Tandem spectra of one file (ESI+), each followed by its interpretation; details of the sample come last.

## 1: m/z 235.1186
110.071	100	C5H8N3+
235.118	62	precursor
162.102	12	C9H12N3+ (C2H3NO2 lost)
217.109	10	C11H13N4O+ (H2O lost)
207.124	8	C10H15N4O+ (CO lost)
166.062	6	C7H8N3O2+ (C4H7N lost)
82.053	5
154.073	5
83.061	4	C4H7N2+
149.070	4	C8H9N2O+ (C3H6N2O lost)
121.040	4
111.073	4
70.065	4
138.066	4
93.045	4
137.070	3
116.071	3
190.096	2
ID: The ion is C11H15N4O2+. Eluted at 0.3 min.

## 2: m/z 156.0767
110.071	100	C5H8N3+ histidine immonium
83.061	31
93.045	25	C5H5N2+ (CH5NO2 lost)
82.052	11
95.060	8	C5H7N2+ (CH3NO2 lost)
81.044	6	C4H5N2+ (C2H5NO2 lost)
111.074	5
ID: Level 2: histidine | C6H9N3O2 | [M+H]+ | NC(Cc1cnc[nH]1)C(=O)O. Eluted at 0.3 min.

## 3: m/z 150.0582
84.045	100	C4H6NO+ (CH6OS lost)
61.013	46
87.027	16	C4H7S+ (CH5NO2 lost)
133.032	13	C5H9O2S+ (NH3 lost)
102.055	11	C4H8NO2+ (CH4S lost)
85.050	9
104.053	8	C4H10NS+ (CH2O2 lost)
74.024	4	C2H4NO2+ (C3H8S lost)
90.038	4	C3H8NS+ (C2H4O2 lost)
84.079	4
ID: The ion is C5H12NO2S+. Eluted at 0.3 min.

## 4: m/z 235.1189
110.071	100	C5H8N3+
235.118	54	precursor
162.103	12	C9H12N3+ (C2H3NO2 lost)
207.125	9	C10H15N4O+ (CO lost)
116.071	7
217.108	7	C11H13N4O+ (H2O lost)
166.062	6
70.066	6
154.073	6
93.045	5	C5H5N2+
82.053	5
111.074	4
118.085	4
138.065	3
72.082	3
121.039	3	C6H5N2O+
81.044	3	C4H5N2+
149.069	3
ID: [M+H]+ of Cyclo(his-pro) (C11H14N4O2); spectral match. O=C1NC(Cc2cnc[nH]2)C(=O)N2CCCC12. Eluted at 0.3 min.

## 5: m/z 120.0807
103.054	100	C8H7+ (NH3 lost)
105.045	64
91.054	38	C7H7+ (CH3N lost)
95.049	31
77.039	24	C6H5+ (C2H5N lost)
120.081	17	precursor
104.058	16
118.065	10
102.046	9
106.049	6
92.059	3
96.052	3
93.059	2
117.057	2
ID: The ion is C8H10N+. Eluted at 0.5 min.

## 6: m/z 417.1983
203.102	100	C8H15N2O4+
187.107	46	C8H15N2O3+
304.162	33
142.086	13	C7H12NO2+
204.104	10
70.066	9
269.125	8	C11H17N4O4+
175.119	6	C6H15N4O2+
271.175	6
127.087	6	C6H11N2O+
305.165	5
188.110	5
288.204	4
169.096	4
287.134	4
286.149	3
116.070	3
251.113	3
ID: C17H29N4O8+; most likely C17H28N4O8 as [M+H]+. No structure assigned. Eluted at 0.5 min.
Possible structures for C17H28N4O8 [M+H]+ (probability): CC(C)C(NC(=O)C(N)CC(=O)O)C(=O)N1CCCC1C(=O)NC(CO)C(=O)O (in silico) 0.16; other 0.84

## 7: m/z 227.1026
84.045	100	C4H6NO+
116.071	76	C5H10NO2+
70.066	37
181.098	18	C9H13N2O2+ (CH2O2 lost)
227.104	9	precursor
117.074	6
110.071	3
120.076	3
153.103	2
125.072	2
209.090	2
ID: Putatively PyroGlu-Pro (C10H14N2O4, [M+H]+): O=C1CCC(C(=O)N2CCCC2C(=O)O)N1. Eluted at 0.6 min.

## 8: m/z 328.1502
181.097	100	C9H13N2O2+
213.123	40	C10H17N2O3+
209.091	33
70.066	31
84.044	26	C4H6NO+
120.067	13
116.072	11
182.102	11
102.056	10
217.114	9
110.071	7	C5H8N3+
183.151	6
253.028	4
214.124	4
74.060	4
86.095	4
149.061	4
231.122	4
ID: C14H22N3O6+; most likely C14H21N3O6 as [M+H]+. No structure assigned. Eluted at 0.6 min.
Possible structures for C14H21N3O6 [M+H]+ (probability): O=C1CCC(C(=O)N2CCCC2C(=O)NC(CCO)C(=O)O)N1 (in silico) 0.11; CC(O)C(NC(=O)C1CCCN1C(=O)C1CCC(=O)N1)C(=O)O (in silico) 0.03; other 0.86

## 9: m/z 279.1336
136.076	100	C8H10NO+ tyrosine immonium
116.071	27	C5H10NO2+
119.049	18	C8H7O+
91.054	12	C7H7+ benzyl/tropylium
137.079	7
165.055	4
147.045	3
72.081	3
70.066	3	C4H8N+ pyrrolinium (proline/pyrrolidine immonium)
118.064	2
123.042	2
182.077	2
114.055	2	C5H8NO2+
ID: [M+H]+, C14H18N2O4, NC(Cc1ccc(O)cc1)C(=O)N1CCCC1C(=O)O, tyrosyl-proline [level 2]. Eluted at 0.6 min.

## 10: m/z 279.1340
136.076	100	C8H10NO+ tyrosine immonium
116.071	22	C5H10NO2+
119.049	20	C8H7O+
91.055	12	C7H7+ benzyl/tropylium
137.078	6
70.066	5	C4H8N+ pyrrolinium (proline/pyrrolidine immonium)
ID: Putatively tyrosyl-proline (C14H18N2O4, [M+H]+): NC(Cc1ccc(O)cc1)C(=O)N1CCCC1C(=O)O. Eluted at 0.6 min.

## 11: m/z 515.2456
302.134	100	C12H20N3O6+
186.123	33
155.081	16	C7H11N2O2+
303.137	16
205.082	12	C7H13N2O5+
244.129	7	C10H18N3O4+
169.097	7	C8H13N2O2+
141.102	7	C7H13N2O+
127.086	6	C6H11N2O+
187.128	5
214.118	5	C9H16N3O3+
70.065	4	C4H8N+
231.125	4
284.124	3
148.061	3
147.078	2
173.091	2
110.071	2
ID: C21H35N6O9+; most likely C21H34N6O9 as [M+H]+. No structure assigned. Eluted at 0.7 min.
Possible structures for C21H34N6O9 [M+H]+ (probability): CC(C)C(NC(=O)C(N)CC(N)=O)C(=O)N1CCCC1C(=O)NCC(=O)NC(CCC(=O)O)C(=O)O (in silico) 0.21; other 0.79

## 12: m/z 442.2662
230.113	100	C9H16N3O4+
213.086	15	C9H13N2O4+
185.165	11	C10H21N2O+
231.116	11
133.060	9	C4H9N2O3+
86.097	6	C5H12N+
70.066	6
214.092	3
329.184	2
ID: C20H36N5O6+; most likely C20H35N5O6 as [M+H]+. No structure assigned. Eluted at 0.8 min.
Possible structures for C20H35N5O6 [M+H]+ (probability): CCC(C)C(N)C(=O)NC(C(=O)N1CCCC1C(=O)NC(CC(N)=O)C(=O)O)C(C)C (in silico) 0.10; CC(C)CC(N)C(=O)NC(C(=O)N1CCCC1C(=O)NC(CC(N)=O)C(=O)O)C(C)C (in silico) 0.07; other 0.83

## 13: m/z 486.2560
486.256	100	precursor
147.113	68	C6H15N2O2+
260.196	43
130.086	39	C6H12NO2+
129.101	39
86.096	29	C5H12N+
261.201	16
84.081	14	C5H10N+
181.061	7	C8H9N2O3+
227.065	7	C7H9N5O4+•
148.115	7
199.071	6	C8H11N2O4+
312.162	5
242.191	5	C17H24N+
230.111	4
84.045	4	C4H6NO+
ID: The ion is C21H36N5O8+. Eluted at 0.8 min.
Possible structures for C21H35N5O8 [M+H]+ (probability): CC(C)CC(NC(=O)C(CC(=O)O)NC(=O)C1CCC(=O)N1)C(=O)NC(CCCCN)C(=O)O (in silico) 0.12; CCC(C)C(NC(=O)C(CC(=O)O)NC(=O)C1CCC(=O)N1)C(=O)NC(CCCCN)C(=O)O (in silico) 0.03; other 0.85

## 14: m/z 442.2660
230.113	100	C9H16N3O4+
213.087	18	C9H13N2O4+
185.164	12	C10H21N2O+
231.116	12
133.061	10	C4H9N2O3+
70.066	9
86.097	8	C5H12N+
213.160	2
329.182	2
ID: C20H36N5O6+; most likely C20H35N5O6 as [M+H]+. No structure assigned. Eluted at 0.8 min.
Possible structures for C20H35N5O6 [M+H]+ (probability): CCC(C)C(N)C(=O)NC(C(=O)N1CCCC1C(=O)NC(CC(N)=O)C(=O)O)C(C)C (in silico) 0.10; CC(C)CC(N)C(=O)NC(C(=O)N1CCCC1C(=O)NC(CC(N)=O)C(=O)O)C(C)C (in silico) 0.07; other 0.83

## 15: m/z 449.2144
449.213	100	precursor
286.151	98	C11H20N5O4+
209.091	27	C10H13N2O3+
182.080	18	C7H10N4O2+•
136.075	17	C8H10NO+
287.154	16
268.140	13	C11H18N5O3+
321.157	12
115.085	11
240.144	10	C9H22NO6+
251.114	10	C11H15N4O3+
112.087	10	C5H10N3+
181.098	9
147.111	8
165.054	7
269.122	6
227.103	6	C10H15N2O4+
129.065	6	C5H9N2O2+
ID: C20H29N6O6+; most likely C20H28N6O6 as [M+H]+. No structure assigned. Likely class: Polypeptides. Eluted at 0.8 min.

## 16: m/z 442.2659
230.113	100	C9H16N3O4+
213.086	19	C9H13N2O4+
231.116	12
185.165	12	C10H21N2O+
133.061	10	C4H9N2O3+
70.066	10
86.097	9	C5H12N+
213.160	3
ID: C20H36N5O6+; most likely C20H35N5O6 as [M+H]+. No structure assigned. Eluted at 0.8 min.
Possible structures for C20H35N5O6 [M+H]+ (probability): CCC(C)C(N)C(=O)NC(C(=O)N1CCCC1C(=O)NC(CC(N)=O)C(=O)O)C(C)C (in silico) 0.10; CC(C)CC(N)C(=O)NC(C(=O)N1CCCC1C(=O)NC(CC(N)=O)C(=O)O)C(C)C (in silico) 0.07; other 0.83

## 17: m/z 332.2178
86.097	100	C5H12N+
199.181	34	C11H23N2O+
149.060	18	C9H9O2+
219.133	18	C9H19N2O4+
87.099	12
200.185	5
220.139	4
86.064	3
185.165	3
110.069	3
ID: C15H30N3O5+; most likely C15H29N3O5 as [M+H]+. No structure assigned. Eluted at 0.8 min.

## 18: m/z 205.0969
118.065	100	C8H8N+ (C3H5NO2 lost)
146.060	97	C9H8NO+ (C2H5NO lost)
143.072	53	C10H9N+•
144.080	49	C10H10N+ (CH3NO2 lost)
132.080	32	C9H10N+ (C2H3NO2 lost)
142.065	25	C10H8N+ (CH5NO2 lost)
130.065	21	C9H8N+ indolylmethyl (quinolinium)
115.054	20	C9H7+ (C2H6N2O2 lost)
170.060	19	C11H8NO+ (H2O + NH3 lost)
188.070	16	C11H10NO2+ (NH3 lost)
159.091	15	C10H11N2+ tryptophan immonium
117.058	14	C8H7N+•
147.063	7
91.054	6	C7H7+
119.068	6
155.060	6
145.083	4
116.057	3
ID: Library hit: Tryptophan; C11H12N2O2; [M+H]+; NC(Cc1c[nH]c2ccccc12)C(=O)O. Stereochemistry is not determined. Eluted at 0.9 min.

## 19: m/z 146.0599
118.065	100	C8H8N+ (CO lost)
91.055	93	C7H7+ (C2HNO lost)
117.058	83	C8H7N+•
143.073	46
144.081	46
115.054	25
142.065	11
92.057	10
127.052	9
116.058	8
146.059	7	precursor
119.061	6
90.048	6
128.051	5
89.040	5
129.058	4
ID: The ion is C9H8NO+. Likely class: Indoles and derivatives. Possibly formed in the source. Eluted at 0.9 min.

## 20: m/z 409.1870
188.070	100	C11H10NO2+
146.060	22	C9H8NO+
205.096	21	C11H13N2O2+
189.074	10
144.081	5	C10H10N+
159.091	4
132.081	3
147.065	2
206.101	2
ID: The ion is C22H25N4O4+. Eluted at 0.9 min.
Possible structures for C11H12N2O2 [2M+H]+ (probability): Tryptophan, NC(Cc1c[nH]c2ccccc12)C(=O)O 0.30; other 0.70

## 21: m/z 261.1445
84.045	100	C4H6NO+
86.097	65	C5H12N+
198.113	31	C10H16NO3+ (CH5NO2 lost)
142.050	28	C6H8NO3+
130.050	23	C5H8NO3+
132.102	19	C6H14NO2+
244.117	13	C11H18NO5+ (NH3 lost)
169.086	12	C9H13O3+ (C2H8N2O2 lost)
152.106	10	C9H14NO+
114.055	8	C5H8NO2+
102.055	6	C4H8NO2+
170.117	5	C9H16NO2+ (C2H5NO3 lost)
156.066	5	C7H10NO3+
85.047	3
199.116	3
87.098	3
86.060	3
197.130	3
ID: [M+H]+ of C11H20N2O5: gamma-Glutamylleucine, CC(C)CC(NC(=O)CCC(N)C(=O)O)C(=O)O, or an isomer much like it. Likely class: Carboxylic acids and derivatives. Eluted at 1.1 min.
Possible structures for C11H20N2O5 [M+H]+ (probability): gamma-Glutamylleucine, CC(C)CC(NC(=O)CCC(N)C(=O)O)C(=O)O 0.48; gamma-Glu-Ile, CCC(C)C(NC(=O)CCC(N)C(=O)O)C(=O)O 0.05; CC(C)CC(NC(CCC(N)=O)C(=O)O)C(=O)O 0.04; Glu-Leu, CC(C)CC(NC(=O)C(N)CCC(=O)O)C(=O)O 0.03; other 0.40

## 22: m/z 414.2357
244.129	100	C10H18N3O4+
147.076	55	C5H11N2O3+
143.117	22
227.102	15	C10H15N2O4+
130.051	15
245.129	10
70.066	5	C4H8N+
148.079	4
86.097	3
131.051	2
171.112	2
198.127	2
ID: C18H32N5O6+; most likely C18H31N5O6 as [M+H]+. No structure assigned. Likely class: Polypeptides. Eluted at 1.1 min.
Possible structures for C18H31N5O6 [M+H]+ (probability): CC(C)CC(NC(=O)CN)C(=O)N1CCCC1C(=O)NC(CCC(N)=O)C(=O)O (in silico) 0.06; CCC(C)C(NC(=O)CN)C(=O)N1CCCC1C(=O)NC(CCC(N)=O)C(=O)O (in silico) 0.05; other 0.89

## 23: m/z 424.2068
136.075	100	C8H10NO+
249.162	21
86.097	14	C5H12N+
261.145	10	C11H21N2O5+
137.079	9
148.061	8	C5H10NO4+
119.050	5	C8H7O+
130.054	4
ID: C20H30N3O7+; most likely C20H29N3O7 as [M+H]+. No structure assigned. Eluted at 1.4 min.
Possible structures for C20H29N3O7 [M+H]+ (probability): Tyr-Leu-Glu, CC(C)CC(NC(=O)C(N)Cc1ccc(O)cc1)C(=O)NC(CCC(=O)O)C(=O)O 0.49; Tyr-Ile-Glu, CCC(C)C(NC(=O)C(N)Cc1ccc(O)cc1)C(=O)NC(CCC(=O)O)C(=O)O 0.05; other 0.46

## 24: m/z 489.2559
215.138	100	C10H19N2O3+
243.135	44
247.127	39
148.059	27
197.129	24	C10H17N2O2+
216.143	19
86.097	11	C5H12N+
129.067	9	C5H9N2O2+
248.127	8
229.155	8	C11H21N2O3+
244.136	8
130.047	7
129.102	7	C6H13N2O+
72.082	6
486.257	6
102.055	6	C4H8NO2+
342.204	6
185.167	5
ID: C21H37N4O9+; most likely C21H36N4O9 as [M+H]+. No structure assigned. Eluted at 1.5 min.
Possible structures for C21H36N4O9 [M+H]+ (probability): CC(C)CC(NC(=O)C(N)CCC(=O)O)C(=O)NC(C(=O)NC(CCC(=O)O)C(=O)O)C(C)C (in silico) 0.06; CCC(C)C(NC(=O)C(N)CCC(=O)O)C(=O)NC(C(=O)NC(CCC(=O)O)C(=O)O)C(C)C (in silico) 0.04; other 0.90

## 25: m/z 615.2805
247.111	100
615.283	41	precursor
369.176	21	C16H25N4O6+
248.113	18
351.167	15	C16H23N4O5+
129.102	14	C6H13N2O+
240.135	12	C11H18N3O3+
150.058	10	C5H12NO2S+
222.123	7
286.137	6
209.091	6
70.066	5
358.146	5	C20H24NO3S+
249.106	5
466.232	5	C18H36N5O7S+
376.154	4
181.097	3
241.137	3
ID: C26H43N6O9S+; most likely C26H42N6O9S as [M+H]+. No structure assigned. Eluted at 1.5 min.
Possible structures for C26H42N6O9S [M+H]+ (probability): CSCCC(NC(=O)C1CCCN1C(=O)C(CCC(=O)O)NC(=O)C(CCCCN)NC(=O)C1CCC(=O)N1)C(=O)O (in silico) 0.23; other 0.77

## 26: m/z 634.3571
244.129	100	C10H18N3O4+
634.354	21	precursor
391.234	19	C20H31N4O4+
292.165	19	C15H22N3O3+
256.164	15	C10H20N6O2+•
129.102	15	C6H13N2O+
147.076	13	C5H11N2O3+
343.195	9
245.131	8
257.167	5
373.218	4
254.151	3
70.066	3
374.210	3
392.238	3
ID: C30H48N7O8+; most likely C30H47N7O8 as [M+H]+. No structure assigned. Eluted at 1.9 min.
Possible structures for C30H47N7O8 [M+H]+ (probability): CC(C)C(NC(=O)C(CCCCN)NC(=O)C(N)Cc1ccc(O)cc1)C(=O)N1CCCC1C(=O)NC(CCC(N)=O)C(=O)O (in silico) 0.21; CC(C)C(NC(=O)C(Cc1ccc(O)cc1)NC(=O)C(N)CCCCN)C(=O)N1CCCC1C(=O)NC(CCC(N)=O)C(=O)O (in silico) 0.04; other 0.75

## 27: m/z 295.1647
136.076	100	C8H10NO+
119.049	15	C8H7O+
91.055	11
137.079	10
92.058	2
118.065	2
121.062	2
ID: [M+H]+ of H-Tyr-Leu-OH (C15H22N2O4); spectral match. CC(C)CC(NC(=O)C(N)Cc1ccc(O)cc1)C(=O)O Ambiguous: H-Tyr-Ile-OH (CCC(C)C(NC(=O)C(N)Cc1ccc(O)cc1)C(=O)O) fits too. Eluted at 2.0 min.

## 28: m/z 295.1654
136.076	100	C8H10NO+
119.049	16	C8H7O+
91.055	13	C7H7+
137.079	10
118.064	2
ID: [M+H]+ of C15H22N2O4: H-Tyr-Leu-OH, CC(C)CC(NC(=O)C(N)Cc1ccc(O)cc1)C(=O)O, or an isomer much like it. Eluted at 2.0 min.
Possible structures for C15H22N2O4 [M+H]+ (probability): H-Tyr-Leu-OH, CC(C)CC(NC(=O)C(N)Cc1ccc(O)cc1)C(=O)O 0.41; H-Tyr-Ile-OH, CCC(C)C(NC(=O)C(N)Cc1ccc(O)cc1)C(=O)O 0.09; other 0.50

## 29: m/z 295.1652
136.076	100	C8H10NO+
119.049	18	C8H7O+
91.055	14	C7H7+
137.079	8
118.066	2
ID: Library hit: H-Tyr-Leu-OH; C15H22N2O4; [M+H]+; CC(C)CC(NC(=O)C(N)Cc1ccc(O)cc1)C(=O)O. Ambiguous: H-Tyr-Ile-OH (CCC(C)C(NC(=O)C(N)Cc1ccc(O)cc1)C(=O)O) fits too. Eluted at 2.0 min.

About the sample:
Source given for the study: food metagenome
Instrument: maXis
Study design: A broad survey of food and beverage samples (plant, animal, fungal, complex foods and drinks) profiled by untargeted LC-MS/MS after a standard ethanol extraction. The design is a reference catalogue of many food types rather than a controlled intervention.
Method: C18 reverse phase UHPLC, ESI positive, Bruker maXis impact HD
Setting: solid material, frozen
Material: Cheese_cow_hard
Extract: ethanol-water (19:1)
Title: GFOP - Food - Beverage - Data set 1
